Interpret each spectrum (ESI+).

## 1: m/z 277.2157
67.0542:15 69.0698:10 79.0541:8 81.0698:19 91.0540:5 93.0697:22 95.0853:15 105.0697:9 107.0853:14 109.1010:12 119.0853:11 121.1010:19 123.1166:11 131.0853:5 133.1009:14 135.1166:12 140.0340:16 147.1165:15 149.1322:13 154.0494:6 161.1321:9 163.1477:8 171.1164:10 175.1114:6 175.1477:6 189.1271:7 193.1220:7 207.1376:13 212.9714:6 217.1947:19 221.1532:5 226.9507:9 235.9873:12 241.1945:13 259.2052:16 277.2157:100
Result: Composition C18H29O2+; not identified further. Confidence 1.00. tR 366 s.
Annotated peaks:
- 67.0542: C5H7+
- 69.0698: C5H9+
- 79.0541: C6H7+ (C12H22O2 lost)
- 81.0698: C6H9+ (C12H20O2 lost)
- 91.0540: C7H7+ (C11H22O2 lost)
- 93.0697: C7H9+ (C11H20O2 lost)
- 95.0853: C7H11+ (C11H18O2 lost)
- 105.0697: C8H9+ (C10H20O2 lost)
- 107.0853: C8H11+ (C10H18O2 lost)
- 109.1010: C8H13+ (C10H16O2 lost)
- 119.0853: C9H11+ (C9H18O2 lost)
- 121.1010: C9H13+ (C9H16O2 lost)
- 123.1166: C9H15+ (C9H14O2 lost)
- 131.0853: C10H11+ (C8H18O2 lost)
- 133.1009: C10H13+ (C8H16O2 lost)
- 135.1166: C10H15+ (C8H14O2 lost)
- 147.1165: C11H15+ (C7H14O2 lost)
- 149.1322: C11H17+ (C7H12O2 lost)
- 161.1321: C12H17+ (C6H12O2 lost)
- 163.1477: C12H19+ (C6H10O2 lost)
- 175.1114: C12H15O+ (C6H14O lost)
- 175.1477: C13H19+ (C5H10O2 lost)
- 189.1271: C13H17O+ (C5H12O lost)
- 193.1220: C12H17O2+ (C6H12 lost)
- 207.1376: C13H19O2+ (C5H10 lost)
- 217.1947: C16H25+ (C2H4O2 lost)
- 221.1532: C14H21O2+ (C4H8 lost)
- 241.1945: C18H25+ (2 H2O lost)
- 259.2052: C18H27O+ (H2O lost)
- 277.2157: precursor

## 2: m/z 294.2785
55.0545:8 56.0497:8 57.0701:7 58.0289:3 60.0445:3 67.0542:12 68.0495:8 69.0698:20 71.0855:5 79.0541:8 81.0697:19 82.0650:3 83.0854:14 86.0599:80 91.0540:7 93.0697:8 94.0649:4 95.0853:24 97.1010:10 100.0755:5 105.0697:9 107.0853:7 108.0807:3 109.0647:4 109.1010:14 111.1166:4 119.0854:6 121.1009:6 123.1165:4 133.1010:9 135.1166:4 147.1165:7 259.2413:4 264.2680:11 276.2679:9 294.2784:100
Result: Composition C19H36NO+; not identified further. Confidence 0.99. tR 366 s.
Annotated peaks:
- 55.0545: C4H7+
- 56.0497: C3H6N+
- 57.0701: C4H9+
- 67.0542: C5H7+
- 68.0495: C4H6N+
- 69.0698: C5H9+
- 71.0855: C5H11+
- 79.0541: C6H7+
- 81.0697: C6H9+
- 83.0854: C6H11+
- 86.0599: C4H8NO+
- 91.0540: C7H7+
- 93.0697: C7H9+
- 94.0649: C6H8N+
- 95.0853: C7H11+ (C12H25NO lost)
- 97.1010: C7H13+ (C12H23NO lost)
- 100.0755: C5H10NO+ (C14H26 lost)
- 105.0697: C8H9+ (C11H27NO lost)
- 107.0853: C8H11+ (C11H25NO lost)
- 109.0647: C7H9O+ (C12H27N lost)
- 109.1010: C8H13+ (C11H23NO lost)
- 111.1166: C8H15+ (C11H21NO lost)
- 119.0854: C9H11+ (C10H25NO lost)
- 121.1009: C9H13+ (C10H23NO lost)
- 123.1165: C9H15+ (C10H21NO lost)
- 133.1010: C10H13+ (C9H23NO lost)
- 135.1166: C10H15+ (C9H21NO lost)
- 147.1165: C11H15+ (C8H21NO lost)
- 259.2413: C19H31+ (H2O + NH3 lost)
- 264.2680: C18H34N+ (CH2O lost)
- 276.2679: C19H34N+ (H2O lost)
- 294.2784: precursor

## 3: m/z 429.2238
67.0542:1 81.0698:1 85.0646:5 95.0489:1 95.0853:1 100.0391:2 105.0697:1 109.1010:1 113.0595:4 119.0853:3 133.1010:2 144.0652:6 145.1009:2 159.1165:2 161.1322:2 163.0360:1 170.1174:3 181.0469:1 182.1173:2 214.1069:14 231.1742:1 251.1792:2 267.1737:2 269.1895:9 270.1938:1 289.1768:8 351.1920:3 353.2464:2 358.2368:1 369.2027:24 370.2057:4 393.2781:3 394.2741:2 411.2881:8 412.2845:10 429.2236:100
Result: C23H34NaO6+; most likely C23H34O6 as [M+Na]+. No structure assigned. Class: Prenol lipids. Confidence 0.98. tR 366 s.
Annotated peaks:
- 67.0542: C5H7+
- 81.0698: C6H9+
- 85.0646: C5H9O+
- 95.0489: C6H7O+
- 95.0853: C7H11+
- 105.0697: C8H9+
- 109.1010: C8H13+
- 113.0595: C6H9O2+
- 119.0853: C9H11+
- 133.1010: C10H13+
- 145.1009: C11H13+
- 159.1165: C12H15+
- 161.1322: C12H17+
- 163.0360: C7H8NaO3+
- 181.0469: C7H10NaO4+
- 231.1742: C16H23O+ (C7H11NaO5 lost)
- 251.1792: C19H23+ (C4H11NaO6 lost)
- 267.1737: C19H23O+ (C4H11NaO5 lost)
- 269.1895: C19H25O+ (C4H9NaO5 lost)
- 289.1768: C16H26NaO3+ (C7H8O3 lost)
- 351.1920: C21H28NaO3+ (C2H6O3 lost)
- 369.2027: C21H30NaO4+ (C2H4O2 lost)
- 429.2236: precursor

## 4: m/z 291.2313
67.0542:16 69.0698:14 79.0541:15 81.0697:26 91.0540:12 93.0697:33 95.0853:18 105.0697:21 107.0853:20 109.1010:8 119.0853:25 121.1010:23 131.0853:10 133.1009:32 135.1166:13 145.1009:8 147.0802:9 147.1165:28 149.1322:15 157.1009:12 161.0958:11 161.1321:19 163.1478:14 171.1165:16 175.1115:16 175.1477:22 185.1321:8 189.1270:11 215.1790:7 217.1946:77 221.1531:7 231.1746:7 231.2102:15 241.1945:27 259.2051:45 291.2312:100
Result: Composition C19H31O2+; not identified further. Confidence 1.00. tR 366 s.
Annotated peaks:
- 67.0542: C5H7+
- 69.0698: C5H9+
- 79.0541: C6H7+
- 81.0697: C6H9+
- 91.0540: C7H7+
- 93.0697: C7H9+ (C12H22O2 lost)
- 95.0853: C7H11+ (C12H20O2 lost)
- 105.0697: C8H9+ (C11H22O2 lost)
- 107.0853: C8H11+ (C11H20O2 lost)
- 109.1010: C8H13+ (C11H18O2 lost)
- 119.0853: C9H11+ (C10H20O2 lost)
- 121.1010: C9H13+ (C10H18O2 lost)
- 131.0853: C10H11+ (C9H20O2 lost)
- 133.1009: C10H13+ (C9H18O2 lost)
- 135.1166: C10H15+ (C9H16O2 lost)
- 145.1009: C11H13+ (C8H18O2 lost)
- 147.0802: C10H11O+ (C9H20O lost)
- 147.1165: C11H15+ (C8H16O2 lost)
- 149.1322: C11H17+ (C8H14O2 lost)
- 157.1009: C12H13+ (C7H18O2 lost)
- 161.0958: C11H13O+ (C8H18O lost)
- 161.1321: C12H17+ (C7H14O2 lost)
- 163.1478: C12H19+ (C7H12O2 lost)
- 175.1115: C12H15O+ (C7H16O lost)
- 175.1477: C13H19+ (C6H12O2 lost)
- 189.1270: C13H17O+ (C6H14O lost)
- 215.1790: C16H23+ (C3H8O2 lost)
- 217.1946: C16H25+ (C3H6O2 lost)
- 221.1531: C14H21O2+ (C5H10 lost)
- 231.1746: C16H23O+ (C3H8O lost)
- 231.2102: C17H27+ (C2H4O2 lost)
- 241.1945: C18H25+ (CH6O2 lost)
- 259.2051: C18H27O+ (CH4O lost)
- 291.2312: precursor

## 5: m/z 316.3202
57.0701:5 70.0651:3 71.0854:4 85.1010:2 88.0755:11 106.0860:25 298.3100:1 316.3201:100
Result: Composition C19H42NO2+; not identified further. Confidence 1.00. tR 367 s.
Annotated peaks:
- 57.0701: C4H9+
- 71.0854: C5H11+
- 85.1010: C6H13+
- 316.3201: precursor

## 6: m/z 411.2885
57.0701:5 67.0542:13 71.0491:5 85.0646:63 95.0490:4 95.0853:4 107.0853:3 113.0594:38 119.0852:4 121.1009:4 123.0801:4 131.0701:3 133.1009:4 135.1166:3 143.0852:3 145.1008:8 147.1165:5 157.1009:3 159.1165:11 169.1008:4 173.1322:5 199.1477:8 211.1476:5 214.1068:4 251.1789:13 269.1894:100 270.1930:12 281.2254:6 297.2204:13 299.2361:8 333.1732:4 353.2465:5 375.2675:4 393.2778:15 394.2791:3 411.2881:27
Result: Composition C27H39O3+; not identified further. Class: Steroids and steroid derivatives. Confidence 1.00. tR 367 s.
Annotated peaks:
- 57.0701: C4H9+
- 67.0542: C5H7+
- 71.0491: C4H7O+
- 85.0646: C5H9O+
- 95.0490: C6H7O+
- 95.0853: C7H11+
- 113.0594: C6H9O2+
- 119.0852: C9H11+
- 145.1008: C11H13+
- 147.1165: C11H15+
- 159.1165: C12H15+
- 173.1322: C13H17+
- 199.1477: C15H19+
- 211.1476: C16H19+
- 251.1789: C19H23+ (C8H16O3 lost)
- 269.1894: C19H25O+ (C8H14O2 lost)
- 281.2254: C21H29+ (C6H10O3 lost)
- 297.2204: C21H29O+ (C6H10O2 lost)
- 299.2361: C21H31O+ (C6H8O2 lost)
- 353.2465: C24H33O2+ (C3H6O lost)
- 375.2675: C27H35O+ (2 H2O lost)
- 393.2778: C27H37O2+ (H2O lost)
- 411.2881: precursor

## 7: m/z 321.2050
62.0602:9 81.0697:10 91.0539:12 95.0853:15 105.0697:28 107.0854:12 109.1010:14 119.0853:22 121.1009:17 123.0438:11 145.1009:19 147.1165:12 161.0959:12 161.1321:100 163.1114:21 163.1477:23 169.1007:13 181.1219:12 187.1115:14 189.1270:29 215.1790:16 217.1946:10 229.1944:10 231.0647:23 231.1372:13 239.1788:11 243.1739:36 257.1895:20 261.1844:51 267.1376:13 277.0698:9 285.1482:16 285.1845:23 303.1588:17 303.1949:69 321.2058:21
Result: C19H29O4+; most likely C19H28O4 as [M+H]+. No structure assigned. Confidence 0.75. tR 368 s.
Annotated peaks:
- 81.0697: C6H9+
- 91.0539: C7H7+
- 95.0853: C7H11+
- 105.0697: C8H9+
- 107.0854: C8H11+
- 109.1010: C8H13+
- 119.0853: C9H11+
- 121.1009: C9H13+
- 123.0438: C7H7O2+ (C12H22O2 lost)
- 145.1009: C11H13+ (C8H16O4 lost)
- 147.1165: C11H15+ (C8H14O4 lost)
- 161.0959: C11H13O+ (C8H16O3 lost)
- 161.1321: C12H17+ (C7H12O4 lost)
- 163.1114: C11H15O+ (C8H14O3 lost)
- 163.1477: C12H19+ (C7H10O4 lost)
- 169.1007: C13H13+ (C6H16O4 lost)
- 181.1219: C11H17O2+ (C8H12O2 lost)
- 187.1115: C13H15O+ (C6H14O3 lost)
- 189.1270: C13H17O+ (C6H12O3 lost)
- 215.1790: C16H23+ (C3H6O4 lost)
- 217.1946: C16H25+ (C3H4O4 lost)
- 229.1944: C17H25+ (C2H4O4 lost)
- 231.1372: C15H19O2+ (C4H10O2 lost)
- 239.1788: C18H23+ (CH6O4 lost)
- 243.1739: C17H23O+ (C2H6O3 lost)
- 257.1895: C18H25O+ (CH2O2 + H2O lost)
- 261.1844: C17H25O2+ (C2H4O2 lost)
- 285.1845: C19H25O2+ (2 H2O lost)
- 303.1949: C19H27O3+ (H2O lost)
- 321.2058: precursor

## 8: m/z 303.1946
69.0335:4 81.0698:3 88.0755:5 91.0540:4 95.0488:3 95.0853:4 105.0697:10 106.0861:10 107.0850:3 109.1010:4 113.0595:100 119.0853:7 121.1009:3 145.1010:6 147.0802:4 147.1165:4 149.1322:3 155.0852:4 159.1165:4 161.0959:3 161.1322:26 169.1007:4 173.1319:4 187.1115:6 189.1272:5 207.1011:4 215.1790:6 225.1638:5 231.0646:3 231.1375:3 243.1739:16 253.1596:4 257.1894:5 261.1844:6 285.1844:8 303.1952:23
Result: Composition C19H27O3+; not identified further. Confidence 1.00. tR 369 s.
Annotated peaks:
- 91.0540: C7H7+
- 95.0853: C7H11+
- 105.0697: C8H9+ (C11H18O3 lost)
- 113.0595: C6H9O2+ (C13H18O lost)
- 119.0853: C9H11+ (C10H16O3 lost)
- 145.1010: C11H13+ (C8H14O3 lost)
- 147.1165: C11H15+ (C8H12O3 lost)
- 159.1165: C12H15+ (C7H12O3 lost)
- 161.1322: C12H17+ (C7H10O3 lost)
- 187.1115: C13H15O+ (C6H12O2 lost)
- 189.1272: C13H17O+ (C6H10O2 lost)
- 215.1790: C16H23+ (C3H4O3 lost)
- 225.1638: C17H21+ (C2H6O3 lost)
- 243.1739: C17H23O+ (C2H4O2 lost)
- 257.1894: C18H25O+ (CH2O2 lost)
- 261.1844: C17H25O2+ (C2H2O lost)
- 285.1844: C19H25O2+ (H2O lost)
- 303.1952: precursor

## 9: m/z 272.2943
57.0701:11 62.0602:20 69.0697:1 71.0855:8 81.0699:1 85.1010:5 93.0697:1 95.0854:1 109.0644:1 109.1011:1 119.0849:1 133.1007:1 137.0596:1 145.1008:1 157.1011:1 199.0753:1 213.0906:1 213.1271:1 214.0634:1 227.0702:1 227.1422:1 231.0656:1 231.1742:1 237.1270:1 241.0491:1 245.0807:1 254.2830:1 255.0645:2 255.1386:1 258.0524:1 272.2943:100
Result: C17H38NO+; most likely C17H37NO as [M+H]+. No structure assigned. Confidence 0.95. tR 370 s.
Candidates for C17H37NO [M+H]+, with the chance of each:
- CCCCCCCCCCCCCC(C)NCCO (in silico) (12%)
- 2-pentadecoxyethanamine, CCCCCCCCCCCCCCCOCCN (10%)
- something else (78%)
Annotated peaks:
- 57.0701: C4H9+
- 62.0602: C2H8NO+
- 71.0855: C5H11+
- 81.0699: C6H9+ (C11H29NO lost)
- 85.1010: C6H13+ (C11H25NO lost)
- 95.0854: C7H11+ (C10H27NO lost)
- 272.2943: precursor

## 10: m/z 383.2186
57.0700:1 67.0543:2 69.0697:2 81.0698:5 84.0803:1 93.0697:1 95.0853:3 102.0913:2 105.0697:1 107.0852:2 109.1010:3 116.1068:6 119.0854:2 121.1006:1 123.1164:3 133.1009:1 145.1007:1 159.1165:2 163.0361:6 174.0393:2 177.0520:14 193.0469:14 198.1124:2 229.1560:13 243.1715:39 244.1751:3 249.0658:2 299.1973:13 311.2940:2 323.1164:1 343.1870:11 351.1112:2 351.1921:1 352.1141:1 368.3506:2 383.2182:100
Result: C22H32NaO4+; most likely C22H32O4 as [M+Na]+. No structure assigned. Confidence 0.96. tR 371 s.
Annotated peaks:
- 67.0543: C5H7+
- 69.0697: C5H9+
- 81.0698: C6H9+
- 95.0853: C7H11+
- 107.0852: C8H11+
- 109.1010: C8H13+
- 123.1164: C9H15+
- 159.1165: C12H15+
- 163.0361: C7H8NaO3+
- 177.0520: C8H10NaO3+
- 193.0469: C8H10NaO4+ (C14H22 lost)
- 229.1560: C14H22NaO+ (C8H10O3 lost)
- 243.1715: C15H24NaO+ (C7H8O3 lost)
- 299.1973: C18H28NaO2+ (C4H4O2 lost)
- 343.1870: C19H28NaO4+ (C3H4 lost)
- 383.2182: precursor

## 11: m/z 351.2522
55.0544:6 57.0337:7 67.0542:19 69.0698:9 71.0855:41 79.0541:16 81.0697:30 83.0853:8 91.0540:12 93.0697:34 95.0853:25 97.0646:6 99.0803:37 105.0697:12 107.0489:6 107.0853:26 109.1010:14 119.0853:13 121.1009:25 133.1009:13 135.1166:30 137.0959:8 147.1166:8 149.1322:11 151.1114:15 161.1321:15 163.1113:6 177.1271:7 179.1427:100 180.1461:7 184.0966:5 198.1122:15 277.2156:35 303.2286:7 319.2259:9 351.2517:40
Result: Composition C21H35O4+; not identified further. Confidence 1.00. tR 371 s.
Annotated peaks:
- 55.0544: C4H7+
- 57.0337: C3H5O+
- 67.0542: C5H7+
- 69.0698: C5H9+
- 71.0855: C5H11+
- 79.0541: C6H7+
- 81.0697: C6H9+
- 83.0853: C6H11+
- 91.0540: C7H7+
- 93.0697: C7H9+
- 95.0853: C7H11+
- 97.0646: C6H9O+
- 99.0803: C6H11O+
- 105.0697: C8H9+
- 107.0489: C7H7O+
- 107.0853: C8H11+
- 109.1010: C8H13+
- 119.0853: C9H11+
- 121.1009: C9H13+
- 133.1009: C10H13+
- 135.1166: C10H15+
- 137.0959: C9H13O+
- 147.1166: C11H15+
- 149.1322: C11H17+
- 151.1114: C10H15O+
- 161.1321: C12H17+ (C9H18O4 lost)
- 163.1113: C11H15O+ (C10H20O3 lost)
- 177.1271: C12H17O+ (C9H18O3 lost)
- 179.1427: C12H19O+ (C9H16O3 lost)
- 277.2156: C18H29O2+ (C3H6O2 lost)
- 319.2259: C20H31O3+ (CH4O lost)
- 351.2517: precursor

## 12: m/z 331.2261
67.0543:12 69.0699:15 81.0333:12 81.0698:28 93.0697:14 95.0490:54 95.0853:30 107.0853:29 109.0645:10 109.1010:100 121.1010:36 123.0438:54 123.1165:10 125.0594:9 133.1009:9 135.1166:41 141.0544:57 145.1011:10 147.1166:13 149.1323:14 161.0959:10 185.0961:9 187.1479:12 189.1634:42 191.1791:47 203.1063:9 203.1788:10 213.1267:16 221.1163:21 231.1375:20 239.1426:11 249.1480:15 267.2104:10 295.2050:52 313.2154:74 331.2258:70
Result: Composition C21H31O3+; not identified further. Class: Prenol lipids. Confidence 1.00. tR 371 s.
Annotated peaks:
- 67.0543: C5H7+
- 69.0699: C5H9+
- 81.0333: C5H5O+
- 81.0698: C6H9+
- 93.0697: C7H9+
- 95.0490: C6H7O+
- 95.0853: C7H11+
- 107.0853: C8H11+
- 109.0645: C7H9O+
- 109.1010: C8H13+
- 121.1010: C9H13+
- 123.0438: C7H7O2+
- 123.1165: C9H15+
- 125.0594: C7H9O2+
- 133.1009: C10H13+ (C11H18O3 lost)
- 135.1166: C10H15+ (C11H16O3 lost)
- 141.0544: C7H9O3+ (C14H22 lost)
- 145.1011: C11H13+ (C10H18O3 lost)
- 147.1166: C11H15+ (C10H16O3 lost)
- 149.1323: C11H17+ (C10H14O3 lost)
- 161.0959: C11H13O+ (C10H18O2 lost)
- 185.0961: C13H13O+ (C8H18O2 lost)
- 187.1479: C14H19+ (C7H12O3 lost)
- 189.1634: C14H21+ (C7H10O3 lost)
- 191.1791: C14H23+ (C7H8O3 lost)
- 203.1063: C13H15O2+ (C8H16O lost)
- 203.1788: C15H23+ (C6H8O3 lost)
- 213.1267: C15H17O+ (C6H14O2 lost)
- 221.1163: C13H17O3+ (C8H14 lost)
- 231.1375: C15H19O2+ (C6H12O lost)
- 249.1480: C15H21O3+ (C6H10 lost)
- 267.2104: C20H27+ (CH2O2 + H2O lost)
- 295.2050: C21H27O+ (2 H2O lost)
- 313.2154: C21H29O2+ (H2O lost)
- 331.2258: precursor

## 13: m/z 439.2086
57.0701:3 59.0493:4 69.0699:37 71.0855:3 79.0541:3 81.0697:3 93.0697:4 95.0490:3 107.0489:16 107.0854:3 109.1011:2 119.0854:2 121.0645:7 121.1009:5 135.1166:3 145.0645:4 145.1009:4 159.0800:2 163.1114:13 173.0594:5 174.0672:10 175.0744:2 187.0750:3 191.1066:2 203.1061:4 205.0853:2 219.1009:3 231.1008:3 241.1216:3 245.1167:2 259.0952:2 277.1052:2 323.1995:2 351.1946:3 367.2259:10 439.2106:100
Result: C26H31O6+; most likely C26H30O6 as [M+H]+. No structure assigned. Confidence 0.91. tR 373 s.
Candidates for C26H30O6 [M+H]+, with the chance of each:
- CCC(C)C=CC=CC=CC(=O)C=C(O)C1=C2CC3=C(COC(C)C3)C(=O)C2(C)OC1=O (in silico) (10%)
- something else (90%)
Annotated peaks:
- 57.0701: C4H9+
- 59.0493: C3H7O+
- 69.0699: C5H9+
- 71.0855: C5H11+
- 79.0541: C6H7+
- 81.0697: C6H9+
- 93.0697: C7H9+
- 95.0490: C6H7O+
- 107.0489: C7H7O+
- 107.0854: C8H11+
- 109.1011: C8H13+
- 119.0854: C9H11+
- 121.0645: C8H9O+
- 121.1009: C9H13+
- 135.1166: C10H15+
- 145.0645: C10H9O+
- 145.1009: C11H13+
- 159.0800: C11H11O+
- 163.1114: C11H15O+
- 173.0594: C11H9O2+
- 174.0672: C11H10O2+•
- 175.0744: C11H11O2+
- 187.0750: C12H11O2+
- 191.1066: C12H15O2+
- 203.1061: C13H15O2+
- 205.0853: C12H13O3+
- 219.1009: C13H15O3+
- 231.1008: C14H15O3+
- 241.1216: C16H17O2+ (C10H14O4 lost)
- 245.1167: C15H17O3+ (C11H14O3 lost)
- 259.0952: C15H15O4+ (C11H16O2 lost)
- 323.1995: C22H27O2+ (C4H4O4 lost)
- 351.1946: C23H27O3+ (C3H4O3 lost)
- 367.2259: C24H31O3+ (C2O3 lost)
- 439.2106: precursor

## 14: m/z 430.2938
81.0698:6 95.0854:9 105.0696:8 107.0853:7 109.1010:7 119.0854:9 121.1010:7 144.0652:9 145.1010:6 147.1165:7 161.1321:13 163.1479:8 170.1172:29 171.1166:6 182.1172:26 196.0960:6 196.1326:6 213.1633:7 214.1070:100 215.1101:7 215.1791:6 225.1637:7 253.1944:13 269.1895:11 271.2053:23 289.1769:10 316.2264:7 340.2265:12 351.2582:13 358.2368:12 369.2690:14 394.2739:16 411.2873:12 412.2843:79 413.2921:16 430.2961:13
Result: Level 3: C26H39NO4 | [M+H]+ | CCC(C)c1c(O)c(C(=O)C2C3C(C)CC(C)CC3C=CC2C2(C)OC2C)c(O)n1C or isomer. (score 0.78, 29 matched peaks). tR 374 s.
Annotated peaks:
- 81.0698: C6H9+
- 95.0854: C7H11+
- 105.0696: C8H9+
- 107.0853: C8H11+
- 109.1010: C8H13+
- 119.0854: C9H11+
- 121.1010: C9H13+
- 145.1010: C11H13+
- 147.1165: C11H15+
- 161.1321: C12H17+
- 163.1479: C12H19+
- 170.1172: C9H16NO2+
- 171.1166: C13H15+
- 182.1172: C10H16NO2+
- 196.0960: C10H14NO3+
- 196.1326: C11H18NO2+
- 213.1633: C16H21+
- 214.1070: C10H16NO4+
- 215.1791: C16H23+
- 225.1637: C17H21+
- 316.2264: C20H30NO2+ (C6H10O2 lost)
- 340.2265: C22H30NO2+ (C4H10O2 lost)
- 358.2368: C22H32NO3+ (C4H8O lost)
- 394.2739: C26H36NO2+ (2 H2O lost)
- 412.2843: C26H38NO3+ (H2O lost)
- 430.2961: precursor

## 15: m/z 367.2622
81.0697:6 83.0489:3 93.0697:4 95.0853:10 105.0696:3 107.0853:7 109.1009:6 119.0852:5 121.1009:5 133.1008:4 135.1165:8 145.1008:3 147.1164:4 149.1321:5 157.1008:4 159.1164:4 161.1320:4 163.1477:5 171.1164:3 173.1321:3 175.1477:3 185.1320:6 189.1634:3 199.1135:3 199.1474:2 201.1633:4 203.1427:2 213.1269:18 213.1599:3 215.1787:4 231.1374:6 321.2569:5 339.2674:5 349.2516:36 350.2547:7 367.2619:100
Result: Composition C25H35O2+; not identified further. Class: Prenol lipids. Confidence 1.00. tR 376 s.
Annotated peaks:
- 81.0697: C6H9+
- 83.0489: C5H7O+
- 93.0697: C7H9+
- 95.0853: C7H11+
- 105.0696: C8H9+
- 107.0853: C8H11+
- 109.1009: C8H13+
- 119.0852: C9H11+
- 121.1009: C9H13+
- 133.1008: C10H13+
- 135.1165: C10H15+
- 145.1008: C11H13+
- 147.1164: C11H15+
- 149.1321: C11H17+
- 157.1008: C12H13+
- 159.1164: C12H15+
- 161.1320: C12H17+
- 163.1477: C12H19+
- 171.1164: C13H15+ (C12H20O2 lost)
- 173.1321: C13H17+ (C12H18O2 lost)
- 175.1477: C13H19+ (C12H16O2 lost)
- 185.1320: C14H17+ (C11H18O2 lost)
- 189.1634: C14H21+ (C11H14O2 lost)
- 199.1474: C15H19+ (C10H16O2 lost)
- 201.1633: C15H21+ (C10H14O2 lost)
- 203.1427: C14H19O+ (C11H16O lost)
- 213.1269: C15H17O+ (C10H18O lost)
- 215.1787: C16H23+ (C9H12O2 lost)
- 231.1374: C15H19O2+ (C10H16 lost)
- 321.2569: C24H33+ (CH2O2 lost)
- 339.2674: C24H35O+ (CO lost)
- 349.2516: C25H33O+ (H2O lost)
- 367.2619: precursor

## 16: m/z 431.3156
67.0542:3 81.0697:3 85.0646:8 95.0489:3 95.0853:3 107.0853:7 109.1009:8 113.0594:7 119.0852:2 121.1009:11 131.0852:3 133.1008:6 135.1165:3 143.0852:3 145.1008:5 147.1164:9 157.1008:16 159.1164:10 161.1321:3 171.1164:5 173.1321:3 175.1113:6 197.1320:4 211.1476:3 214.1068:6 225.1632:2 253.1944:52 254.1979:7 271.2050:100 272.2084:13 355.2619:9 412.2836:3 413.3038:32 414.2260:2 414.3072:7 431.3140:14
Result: C27H43O4+; most likely C27H42O4 as [M+H]+. No structure assigned. Class: Steroids and steroid derivatives. Confidence 0.99. tR 376 s.
Annotated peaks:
- 85.0646: C5H9O+
- 107.0853: C8H11+
- 109.1009: C8H13+
- 113.0594: C6H9O2+
- 121.1009: C9H13+
- 133.1008: C10H13+
- 145.1008: C11H13+
- 147.1164: C11H15+
- 157.1008: C12H13+
- 159.1164: C12H15+
- 171.1164: C13H15+
- 175.1113: C12H15O+
- 197.1320: C15H17+
- 253.1944: C19H25+ (C8H18O4 lost)
- 271.2050: C19H27O+ (C8H16O3 lost)
- 355.2619: C24H35O2+ (C3H8O2 lost)
- 413.3038: C27H41O3+ (H2O lost)
- 431.3140: precursor

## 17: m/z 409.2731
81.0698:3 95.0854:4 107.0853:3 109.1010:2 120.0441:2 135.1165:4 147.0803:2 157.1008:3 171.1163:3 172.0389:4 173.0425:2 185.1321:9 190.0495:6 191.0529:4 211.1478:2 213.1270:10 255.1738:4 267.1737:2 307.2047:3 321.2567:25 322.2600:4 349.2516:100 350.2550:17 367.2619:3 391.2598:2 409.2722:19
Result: Composition C27H37O3+; not identified further. Confidence 0.96. tR 376 s.
Annotated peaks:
- 185.1321: C14H17+
- 213.1270: C15H17O+ (C12H20O2 lost)
- 321.2567: C24H33+ (C3H4O3 lost)
- 349.2516: C25H33O+ (C2H4O2 lost)
- 409.2722: precursor

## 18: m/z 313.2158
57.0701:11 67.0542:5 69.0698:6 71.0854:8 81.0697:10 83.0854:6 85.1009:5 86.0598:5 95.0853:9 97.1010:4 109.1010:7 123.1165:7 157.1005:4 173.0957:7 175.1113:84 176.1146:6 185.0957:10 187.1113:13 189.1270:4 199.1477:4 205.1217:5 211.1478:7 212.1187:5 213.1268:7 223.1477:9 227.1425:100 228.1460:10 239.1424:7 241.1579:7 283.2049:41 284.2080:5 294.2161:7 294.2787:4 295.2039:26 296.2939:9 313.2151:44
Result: Composition C21H29O2+; not identified further. Confidence 1.00. tR 379 s.
Annotated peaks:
- 57.0701: C4H9+
- 67.0542: C5H7+
- 69.0698: C5H9+
- 71.0854: C5H11+
- 81.0697: C6H9+
- 83.0854: C6H11+
- 85.1009: C6H13+
- 95.0853: C7H11+
- 109.1010: C8H13+
- 123.1165: C9H15+ (C12H14O2 lost)
- 173.0957: C12H13O+ (C9H16O lost)
- 175.1113: C12H15O+ (C9H14O lost)
- 185.0957: C13H13O+ (C8H16O lost)
- 187.1113: C13H15O+ (C8H14O lost)
- 189.1270: C13H17O+ (C8H12O lost)
- 205.1217: C13H17O2+ (C8H12 lost)
- 211.1478: C16H19+ (C5H10O2 lost)
- 213.1268: C15H17O+ (C6H12O lost)
- 223.1477: C17H19+ (C4H10O2 lost)
- 227.1425: C16H19O+ (C5H10O lost)
- 239.1424: C17H19O+ (C4H10O lost)
- 241.1579: C17H21O+ (C4H8O lost)
- 283.2049: C20H27O+ (CH2O lost)
- 313.2151: precursor

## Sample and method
Source: Alternaria
Mass spectrometer: Q Exactive
Study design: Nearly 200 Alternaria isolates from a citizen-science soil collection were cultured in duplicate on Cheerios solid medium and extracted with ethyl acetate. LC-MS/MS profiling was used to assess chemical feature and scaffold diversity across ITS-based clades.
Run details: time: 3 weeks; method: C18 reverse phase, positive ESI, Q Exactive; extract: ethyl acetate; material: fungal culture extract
Data set: Chemical and Genetic Fungal Diversity
